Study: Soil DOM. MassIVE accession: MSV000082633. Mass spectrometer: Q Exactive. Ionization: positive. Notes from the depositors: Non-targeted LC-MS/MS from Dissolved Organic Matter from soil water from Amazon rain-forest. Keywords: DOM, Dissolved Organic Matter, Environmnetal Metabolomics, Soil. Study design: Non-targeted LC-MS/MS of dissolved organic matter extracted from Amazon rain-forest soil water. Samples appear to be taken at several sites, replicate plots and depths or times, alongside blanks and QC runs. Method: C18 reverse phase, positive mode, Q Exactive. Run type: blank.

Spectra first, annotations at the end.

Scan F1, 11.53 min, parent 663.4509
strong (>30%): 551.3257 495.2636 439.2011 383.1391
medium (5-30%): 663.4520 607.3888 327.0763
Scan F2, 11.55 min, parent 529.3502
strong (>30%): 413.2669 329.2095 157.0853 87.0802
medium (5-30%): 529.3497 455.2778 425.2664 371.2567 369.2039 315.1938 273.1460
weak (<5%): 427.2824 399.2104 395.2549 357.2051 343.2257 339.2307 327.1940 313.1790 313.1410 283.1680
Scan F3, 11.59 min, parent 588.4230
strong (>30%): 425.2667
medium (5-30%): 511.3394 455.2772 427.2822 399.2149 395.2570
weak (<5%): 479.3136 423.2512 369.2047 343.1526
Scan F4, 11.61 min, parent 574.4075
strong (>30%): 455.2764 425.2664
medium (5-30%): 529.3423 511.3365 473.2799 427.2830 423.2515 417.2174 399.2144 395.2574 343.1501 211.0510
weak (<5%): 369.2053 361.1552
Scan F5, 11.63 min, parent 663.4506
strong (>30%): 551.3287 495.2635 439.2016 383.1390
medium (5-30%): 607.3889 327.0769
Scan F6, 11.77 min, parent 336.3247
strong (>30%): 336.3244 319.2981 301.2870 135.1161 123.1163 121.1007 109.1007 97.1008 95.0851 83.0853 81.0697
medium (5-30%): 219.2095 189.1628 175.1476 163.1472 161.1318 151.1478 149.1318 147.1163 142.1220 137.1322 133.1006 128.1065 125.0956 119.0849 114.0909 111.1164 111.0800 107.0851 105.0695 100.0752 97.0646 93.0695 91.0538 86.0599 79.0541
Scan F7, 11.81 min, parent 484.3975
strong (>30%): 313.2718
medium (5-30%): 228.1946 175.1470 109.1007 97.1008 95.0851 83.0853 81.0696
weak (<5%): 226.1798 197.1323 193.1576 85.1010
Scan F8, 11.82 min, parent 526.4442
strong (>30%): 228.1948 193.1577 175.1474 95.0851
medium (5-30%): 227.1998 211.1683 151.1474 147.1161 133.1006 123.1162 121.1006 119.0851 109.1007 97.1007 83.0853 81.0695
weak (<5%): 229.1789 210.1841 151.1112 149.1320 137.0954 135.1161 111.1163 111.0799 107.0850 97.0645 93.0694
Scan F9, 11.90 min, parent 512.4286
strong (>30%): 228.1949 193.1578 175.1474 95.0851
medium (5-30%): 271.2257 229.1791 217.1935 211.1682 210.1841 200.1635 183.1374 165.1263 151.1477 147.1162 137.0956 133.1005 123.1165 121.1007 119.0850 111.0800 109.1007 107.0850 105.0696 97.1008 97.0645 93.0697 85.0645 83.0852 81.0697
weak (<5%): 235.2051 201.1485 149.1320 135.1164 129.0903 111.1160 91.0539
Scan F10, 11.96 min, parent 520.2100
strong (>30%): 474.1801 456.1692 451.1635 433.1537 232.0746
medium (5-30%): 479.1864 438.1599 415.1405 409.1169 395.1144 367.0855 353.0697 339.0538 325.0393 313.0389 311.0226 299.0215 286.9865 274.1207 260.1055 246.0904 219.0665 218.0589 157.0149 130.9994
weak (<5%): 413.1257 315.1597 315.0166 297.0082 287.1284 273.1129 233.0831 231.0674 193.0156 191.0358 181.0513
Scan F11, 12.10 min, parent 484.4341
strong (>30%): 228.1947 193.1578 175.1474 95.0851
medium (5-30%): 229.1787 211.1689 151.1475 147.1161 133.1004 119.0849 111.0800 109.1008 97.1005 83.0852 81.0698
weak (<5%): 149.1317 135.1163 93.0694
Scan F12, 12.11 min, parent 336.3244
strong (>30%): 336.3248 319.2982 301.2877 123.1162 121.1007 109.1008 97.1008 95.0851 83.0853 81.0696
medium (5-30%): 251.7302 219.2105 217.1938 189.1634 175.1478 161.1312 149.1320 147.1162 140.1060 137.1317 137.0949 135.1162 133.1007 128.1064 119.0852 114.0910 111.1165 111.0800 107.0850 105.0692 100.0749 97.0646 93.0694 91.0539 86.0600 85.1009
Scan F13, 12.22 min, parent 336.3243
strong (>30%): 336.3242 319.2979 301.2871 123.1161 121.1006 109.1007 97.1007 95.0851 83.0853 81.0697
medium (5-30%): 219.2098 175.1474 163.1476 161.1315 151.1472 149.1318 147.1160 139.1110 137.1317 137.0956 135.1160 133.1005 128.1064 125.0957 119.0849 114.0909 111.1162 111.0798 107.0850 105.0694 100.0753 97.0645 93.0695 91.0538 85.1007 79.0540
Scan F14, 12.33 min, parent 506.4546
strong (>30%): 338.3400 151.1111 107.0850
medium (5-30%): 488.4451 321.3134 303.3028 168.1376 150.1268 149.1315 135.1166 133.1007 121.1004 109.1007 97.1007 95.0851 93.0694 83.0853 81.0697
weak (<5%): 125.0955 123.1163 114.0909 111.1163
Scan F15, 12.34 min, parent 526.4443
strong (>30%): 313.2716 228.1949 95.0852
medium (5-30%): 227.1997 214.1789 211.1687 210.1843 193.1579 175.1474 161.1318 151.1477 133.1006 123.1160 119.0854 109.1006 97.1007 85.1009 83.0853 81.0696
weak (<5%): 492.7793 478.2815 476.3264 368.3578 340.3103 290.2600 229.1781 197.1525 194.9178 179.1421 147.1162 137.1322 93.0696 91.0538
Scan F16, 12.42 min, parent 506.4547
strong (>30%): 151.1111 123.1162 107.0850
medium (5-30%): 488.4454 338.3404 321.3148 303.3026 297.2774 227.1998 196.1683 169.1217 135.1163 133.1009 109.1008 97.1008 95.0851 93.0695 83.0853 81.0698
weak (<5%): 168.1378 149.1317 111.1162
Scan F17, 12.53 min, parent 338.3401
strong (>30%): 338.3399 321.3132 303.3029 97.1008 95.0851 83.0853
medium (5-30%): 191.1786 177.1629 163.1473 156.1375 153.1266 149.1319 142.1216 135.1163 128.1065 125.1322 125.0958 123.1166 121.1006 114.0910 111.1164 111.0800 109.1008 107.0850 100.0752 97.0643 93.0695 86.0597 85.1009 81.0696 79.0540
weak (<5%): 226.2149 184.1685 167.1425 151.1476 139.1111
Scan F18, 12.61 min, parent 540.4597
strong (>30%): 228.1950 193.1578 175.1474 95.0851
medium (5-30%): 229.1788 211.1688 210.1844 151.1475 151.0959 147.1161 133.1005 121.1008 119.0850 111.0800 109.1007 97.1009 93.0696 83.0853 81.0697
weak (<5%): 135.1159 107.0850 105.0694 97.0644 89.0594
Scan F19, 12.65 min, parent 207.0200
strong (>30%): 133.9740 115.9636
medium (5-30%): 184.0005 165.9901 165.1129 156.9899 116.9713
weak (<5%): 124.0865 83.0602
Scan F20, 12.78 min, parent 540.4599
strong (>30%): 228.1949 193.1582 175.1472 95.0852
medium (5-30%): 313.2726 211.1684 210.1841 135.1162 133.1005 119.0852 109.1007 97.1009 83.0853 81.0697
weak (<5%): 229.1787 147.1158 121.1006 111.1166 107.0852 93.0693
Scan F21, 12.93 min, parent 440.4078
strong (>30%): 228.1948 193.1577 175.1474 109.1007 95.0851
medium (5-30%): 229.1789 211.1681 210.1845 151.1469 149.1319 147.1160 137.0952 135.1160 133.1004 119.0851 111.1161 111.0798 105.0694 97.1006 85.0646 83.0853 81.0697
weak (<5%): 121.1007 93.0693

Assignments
F1 (663.4509): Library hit: Tris(2,4-di-tert-butylphenyl)phosphate; C42H63O4P; [M+H]+; CC(C)(C)c1ccc(OP(=O)(Oc2ccc(C(C)(C)C)cc2C(C)(C)C)Oc2ccc(C(C)(C)C)cc2C(C)(C)C)c(C(C)(C)C)c1. Belongs to Organic acids and derivatives / Organic phosphoric acids and derivatives.
Peaks:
m/z 383.1391 C22H24O4P+
m/z 439.2011 C26H32O4P+
m/z 495.2636 C30H40O4P+ (C12H24 lost)
m/z 551.3257 C34H48O4P+ (C8H16 lost)
m/z 607.3888 C38H56O4P+ (C4H8 lost)
m/z 663.4520 C42H64O4P+ (precursor)
F2 (529.3502): The ion is C32H49O6+.
Peaks:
m/z 87.0802 C5H11O+
m/z 157.0853 C8H13O3+
m/z 315.1938 C20H27O3+
m/z 329.2095 C21H29O3+
m/z 357.2051 C22H29O4+ (C10H20O2 lost)
m/z 369.2039 C23H29O4+ (C9H20O2 lost)
m/z 371.2567 C24H35O3+ (C8H14O3 lost)
m/z 413.2669 C26H37O4+ (C6H12O2 lost)
m/z 425.2664 C27H37O4+ (C5H12O2 lost)
m/z 455.2778 C28H39O5+ (C4H10O lost)
m/z 529.3497 C32H49O6+ (precursor)
F3 (588.4230): Unknown.
F4 (574.4075): Unassigned.
F5 (663.4506): [M+H]+, C42H63O4P, CC(C)(C)c1cc(C(C)(C)C)ccc1OP(=O)(Oc1ccc(C(C)(C)C)cc1C(C)(C)C)Oc1ccc(C(C)(C)C)cc1C(C)(C)C, Tris(2,4-di-tert-butylphenyl)phosphate [level 2]. Class: Organic phosphoric acids and derivatives.
Peaks:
m/z 383.1390 C22H24O4P+
m/z 439.2016 C26H32O4P+
m/z 495.2635 C30H40O4P+ (C12H24 lost)
m/z 607.3889 C38H56O4P+ (C4H8 lost)
F6 (336.3247): C22H42NO+; most likely C22H41NO as [M+H]+. No structure assigned.
Peaks:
m/z 79.0541 C6H7+
m/z 81.0697 C6H9+
m/z 83.0853 C6H11+
m/z 86.0599 C4H8NO+
m/z 91.0538 C7H7+
m/z 93.0695 C7H9+
m/z 95.0851 C7H11+
m/z 97.0646 C6H9O+
m/z 97.1008 C7H13+
m/z 100.0752 C5H10NO+
m/z 105.0695 C8H9+
m/z 107.0851 C8H11+
m/z 109.1007 C8H13+
m/z 111.0800 C7H11O+
m/z 111.1164 C8H15+
m/z 114.0909 C6H12NO+
m/z 119.0849 C9H11+
m/z 121.1007 C9H13+
m/z 123.1163 C9H15+
m/z 125.0956 C8H13O+
m/z 128.1065 C7H14NO+
m/z 133.1006 C10H13+
m/z 135.1161 C10H15+
m/z 137.1322 C10H17+ (C12H25NO lost)
m/z 142.1220 C8H16NO+ (C14H26 lost)
m/z 147.1163 C11H15+ (C11H27NO lost)
m/z 149.1318 C11H17+ (C11H25NO lost)
m/z 151.1478 C11H19+ (C11H23NO lost)
m/z 161.1318 C12H17+ (C10H25NO lost)
m/z 163.1472 C12H19+ (C10H23NO lost)
m/z 175.1476 C13H19+ (C9H23NO lost)
m/z 219.2095 C16H27+ (C6H15NO lost)
m/z 301.2870 C22H37+ (H2O + NH3 lost)
m/z 319.2981 C22H39O+ (NH3 lost)
m/z 336.3244 C22H42NO+ (precursor)
F7 (484.3975): Best ion formula, uncertain: C28H54NO5+.
Peaks:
m/z 81.0696 C6H9+
m/z 83.0853 C6H11+
m/z 95.0851 C7H11+
m/z 97.1008 C7H13+
m/z 109.1007 C8H13+
m/z 175.1470 C13H19+
m/z 193.1576 C13H21O+
m/z 226.1798 C13H24NO2+
m/z 228.1946 C13H26NO2+
m/z 313.2718 C19H37O3+ (C9H17NO2 lost)
F8 (526.4442): Precursor ion composition C31H60NO5+; no structure assigned.
Peaks:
m/z 81.0695 C6H9+
m/z 83.0853 C6H11+
m/z 93.0694 C7H9+
m/z 95.0851 C7H11+
m/z 97.1007 C7H13+
m/z 107.0850 C8H11+
m/z 109.1007 C8H13+
m/z 111.0799 C7H11O+
m/z 119.0851 C9H11+
m/z 121.1006 C9H13+
m/z 123.1162 C9H15+
m/z 133.1006 C10H13+
m/z 135.1161 C10H15+
m/z 137.0954 C9H13O+
m/z 147.1161 C11H15+
m/z 149.1320 C11H17+
m/z 151.1474 C11H19+
m/z 175.1474 C13H19+
m/z 193.1577 C13H21O+
m/z 210.1841 C13H24NO+
m/z 211.1683 C13H23O2+
m/z 227.1998 C14H27O2+
m/z 228.1948 C13H26NO2+
m/z 229.1789 C13H25O3+
F9 (512.4286): Best ion formula, uncertain: C30H58NO5+.
Peaks:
m/z 81.0697 C6H9+
m/z 83.0852 C6H11+
m/z 85.0645 C5H9O+
m/z 93.0697 C7H9+
m/z 95.0851 C7H11+
m/z 97.0645 C6H9O+
m/z 97.1008 C7H13+
m/z 105.0696 C8H9+
m/z 107.0850 C8H11+
m/z 109.1007 C8H13+
m/z 111.0800 C7H11O+
m/z 111.1160 C8H15+
m/z 119.0850 C9H11+
m/z 121.1007 C9H13+
m/z 123.1165 C9H15+
m/z 133.1005 C10H13+
m/z 135.1164 C10H15+
m/z 137.0956 C9H13O+
m/z 147.1162 C11H15+
m/z 149.1320 C11H17+
m/z 151.1477 C11H19+
m/z 165.1263 C11H17O+
m/z 175.1474 C13H19+
m/z 183.1374 C11H19O2+
m/z 193.1578 C13H21O+
m/z 200.1635 C11H22NO2+
m/z 201.1485 C11H21O3+
m/z 210.1841 C13H24NO+
m/z 211.1682 C13H23O2+
m/z 217.1935 C16H25+
m/z 228.1949 C13H26NO2+
m/z 229.1791 C13H25O3+
m/z 271.2257 C16H31O3+
F10 (520.2100): No confident match or formula.
F11 (484.4341): The ion is C29H58NO4+.
Peaks:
m/z 81.0698 C6H9+
m/z 83.0852 C6H11+
m/z 95.0851 C7H11+
m/z 97.1005 C7H13+
m/z 109.1008 C8H13+
m/z 111.0800 C7H11O+
m/z 119.0849 C9H11+
m/z 133.1004 C10H13+
m/z 147.1161 C11H15+
m/z 151.1475 C11H19+
m/z 175.1474 C13H19+
m/z 193.1578 C13H21O+
m/z 211.1689 C13H23O2+
m/z 228.1947 C13H26NO2+
m/z 229.1787 C13H25O3+
F12 (336.3244): C22H42NO+; most likely C22H41NO as [M+H]+. No structure assigned.
Peaks:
m/z 81.0696 C6H9+
m/z 83.0853 C6H11+
m/z 85.1009 C6H13+
m/z 86.0600 C4H8NO+
m/z 91.0539 C7H7+
m/z 93.0694 C7H9+
m/z 95.0851 C7H11+
m/z 97.0646 C6H9O+
m/z 97.1008 C7H13+
m/z 100.0749 C5H10NO+
m/z 105.0692 C8H9+
m/z 107.0850 C8H11+
m/z 109.1008 C8H13+
m/z 111.0800 C7H11O+
m/z 111.1165 C8H15+
m/z 114.0910 C6H12NO+
m/z 119.0852 C9H11+
m/z 121.1007 C9H13+
m/z 123.1162 C9H15+
m/z 128.1064 C7H14NO+
m/z 133.1007 C10H13+
m/z 135.1162 C10H15+
m/z 137.0949 C9H13O+ (C13H29N lost)
m/z 137.1317 C10H17+ (C12H25NO lost)
m/z 140.1060 C8H14NO+ (C14H28 lost)
m/z 147.1162 C11H15+ (C11H27NO lost)
m/z 149.1320 C11H17+ (C11H25NO lost)
m/z 161.1312 C12H17+ (C10H25NO lost)
m/z 175.1478 C13H19+ (C9H23NO lost)
m/z 219.2105 C16H27+ (C6H15NO lost)
m/z 301.2877 C22H37+ (H2O + NH3 lost)
m/z 319.2982 C22H39O+ (NH3 lost)
m/z 336.3248 C22H42NO+ (precursor)
F13 (336.3243): The ion is C22H42NO+.
Peaks:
m/z 79.0540 C6H7+
m/z 81.0697 C6H9+
m/z 83.0853 C6H11+
m/z 85.1007 C6H13+
m/z 91.0538 C7H7+
m/z 93.0695 C7H9+
m/z 95.0851 C7H11+
m/z 97.0645 C6H9O+
m/z 97.1007 C7H13+
m/z 100.0753 C5H10NO+
m/z 105.0694 C8H9+
m/z 107.0850 C8H11+
m/z 109.1007 C8H13+
m/z 111.0798 C7H11O+
m/z 111.1162 C8H15+
m/z 114.0909 C6H12NO+
m/z 119.0849 C9H11+
m/z 121.1006 C9H13+
m/z 123.1161 C9H15+
m/z 125.0957 C8H13O+
m/z 128.1064 C7H14NO+
m/z 133.1005 C10H13+
m/z 135.1160 C10H15+
m/z 137.0956 C9H13O+ (C13H29N lost)
m/z 137.1317 C10H17+ (C12H25NO lost)
m/z 139.1110 C9H15O+ (C13H27N lost)
m/z 147.1160 C11H15+ (C11H27NO lost)
m/z 149.1318 C11H17+ (C11H25NO lost)
m/z 151.1472 C11H19+ (C11H23NO lost)
m/z 161.1315 C12H17+ (C10H25NO lost)
m/z 163.1476 C12H19+ (C10H23NO lost)
m/z 175.1474 C13H19+ (C9H23NO lost)
m/z 219.2098 C16H27+ (C6H15NO lost)
m/z 301.2871 C22H37+ (H2O + NH3 lost)
m/z 319.2979 C22H39O+ (NH3 lost)
m/z 336.3242 C22H42NO+ (precursor)
F14 (506.4546): The ion is C32H60NO3+.
Peaks:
m/z 81.0697 C6H9+
m/z 83.0853 C6H11+
m/z 93.0694 C7H9+
m/z 95.0851 C7H11+
m/z 97.1007 C7H13+
m/z 107.0850 C8H11+
m/z 109.1007 C8H13+
m/z 111.1163 C8H15+
m/z 121.1004 C9H13+
m/z 123.1163 C9H15+
m/z 133.1007 C10H13+
m/z 135.1166 C10H15+
m/z 149.1315 C11H17+
m/z 150.1268 C10H16N+
m/z 151.1111 C10H15O+
m/z 168.1376 C10H18NO+
m/z 303.3028 C22H39+
m/z 321.3134 C22H41O+ (C10H19NO2 lost)
m/z 338.3400 C22H44NO+ (C10H16O2 lost)
m/z 488.4451 C32H58NO2+ (H2O lost)
F15 (526.4443): Best ion formula, uncertain: C31H60NO5+.
Peaks:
m/z 81.0696 C6H9+
m/z 83.0853 C6H11+
m/z 85.1009 C6H13+
m/z 95.0852 C7H11+
m/z 97.1007 C7H13+
m/z 109.1006 C8H13+
m/z 119.0854 C9H11+
m/z 123.1160 C9H15+
m/z 133.1006 C10H13+
m/z 151.1477 C11H19+
m/z 161.1318 C12H17+
m/z 175.1474 C13H19+
m/z 193.1579 C13H21O+
m/z 210.1843 C13H24NO+
m/z 211.1687 C13H23O2+
m/z 214.1789 C12H24NO2+
m/z 227.1997 C14H27O2+
m/z 228.1949 C13H26NO2+
m/z 313.2716 C19H37O3+
F16 (506.4547): The ion is C32H60NO3+.
Peaks:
m/z 81.0698 C6H9+
m/z 83.0853 C6H11+
m/z 93.0695 C7H9+
m/z 95.0851 C7H11+
m/z 97.1008 C7H13+
m/z 107.0850 C8H11+
m/z 109.1008 C8H13+
m/z 111.1162 C8H15+
m/z 123.1162 C9H15+
m/z 133.1009 C10H13+
m/z 135.1163 C10H15+
m/z 149.1317 C11H17+
m/z 151.1111 C10H15O+
m/z 168.1378 C10H18NO+
m/z 169.1217 C10H17O2+
m/z 196.1683 C12H22NO+
m/z 227.1998 C14H27O2+
m/z 297.2774 C19H37O2+
m/z 303.3026 C22H39+
m/z 321.3148 C22H41O+ (C10H19NO2 lost)
m/z 338.3404 C22H44NO+ (C10H16O2 lost)
m/z 488.4454 C32H58NO2+ (H2O lost)
F17 (338.3401): The ion is C22H44NO+. Class: Fatty Acyls. May be an in-source fragment.
Peaks:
m/z 79.0540 C6H7+
m/z 81.0696 C6H9+
m/z 83.0853 C6H11+
m/z 85.1009 C6H13+
m/z 86.0597 C4H8NO+
m/z 93.0695 C7H9+
m/z 95.0851 C7H11+
m/z 97.0643 C6H9O+
m/z 97.1008 C7H13+
m/z 100.0752 C5H10NO+
m/z 107.0850 C8H11+
m/z 109.1008 C8H13+
m/z 111.0800 C7H11O+
m/z 111.1164 C8H15+
m/z 114.0910 C6H12NO+
m/z 121.1006 C9H13+
m/z 123.1166 C9H15+
m/z 125.0958 C8H13O+
m/z 125.1322 C9H17+
m/z 128.1065 C7H14NO+
m/z 135.1163 C10H15+
m/z 139.1111 C9H15O+ (C13H29N lost)
m/z 142.1216 C8H16NO+ (C14H28 lost)
m/z 149.1319 C11H17+ (C11H27NO lost)
m/z 151.1476 C11H19+ (C11H25NO lost)
m/z 153.1266 C10H17O+ (C12H27N lost)
m/z 156.1375 C9H18NO+ (C13H26 lost)
m/z 163.1473 C12H19+ (C10H25NO lost)
m/z 167.1425 C11H19O+ (C11H25N lost)
m/z 177.1629 C13H21+ (C9H23NO lost)
m/z 184.1685 C11H22NO+ (C11H22 lost)
m/z 226.2149 C14H28NO+ (C8H16 lost)
m/z 303.3029 C22H39+ (H2O + NH3 lost)
m/z 321.3132 C22H41O+ (NH3 lost)
m/z 338.3399 C22H44NO+ (precursor)
F18 (540.4597): Best ion formula, uncertain: C32H62NO5+.
Peaks:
m/z 81.0697 C6H9+
m/z 83.0853 C6H11+
m/z 93.0696 C7H9+
m/z 95.0851 C7H11+
m/z 97.1009 C7H13+
m/z 109.1007 C8H13+
m/z 111.0800 C7H11O+
m/z 119.0850 C9H11+
m/z 121.1008 C9H13+
m/z 133.1005 C10H13+
m/z 147.1161 C11H15+
m/z 151.0959 C6H15O4+
m/z 151.1475 C11H19+
m/z 175.1474 C13H19+
m/z 193.1578 C13H21O+
m/z 210.1844 C13H24NO+
m/z 211.1688 C13H23O2+
m/z 228.1950 C13H26NO2+
m/z 229.1788 C13H25O3+
F19 (207.0200): Unknown.
F20 (540.4599): Best ion formula, uncertain: C32H62NO5+.
Peaks:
m/z 81.0697 C6H9+
m/z 83.0853 C6H11+
m/z 95.0852 C7H11+
m/z 97.1009 C7H13+
m/z 109.1007 C8H13+
m/z 119.0852 C9H11+
m/z 133.1005 C10H13+
m/z 135.1162 C10H15+
m/z 175.1472 C13H19+
m/z 193.1582 C13H21O+
m/z 210.1841 C13H24NO+
m/z 211.1684 C13H23O2+
m/z 228.1949 C13H26NO2+
m/z 229.1787 C13H25O3+
m/z 313.2726 C19H37O3+
F21 (440.4078): C27H54NO3+ fits the precursor and fragments; [M+H]+ of C27H53NO3. Structure not assigned.
Peaks:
m/z 81.0697 C6H9+
m/z 83.0853 C6H11+
m/z 85.0646 C5H9O+
m/z 95.0851 C7H11+
m/z 97.1006 C7H13+
m/z 105.0694 C8H9+
m/z 109.1007 C8H13+
m/z 111.0798 C7H11O+
m/z 111.1161 C8H15+
m/z 119.0851 C9H11+
m/z 133.1004 C10H13+
m/z 135.1160 C10H15+
m/z 137.0952 C9H13O+
m/z 147.1160 C11H15+
m/z 149.1319 C11H17+
m/z 151.1469 C11H19+
m/z 175.1474 C13H19+
m/z 193.1577 C13H21O+
m/z 210.1845 C13H24NO+
m/z 211.1681 C13H23O2+
m/z 228.1948 C13H26NO2+
m/z 229.1789 C13H25O3+
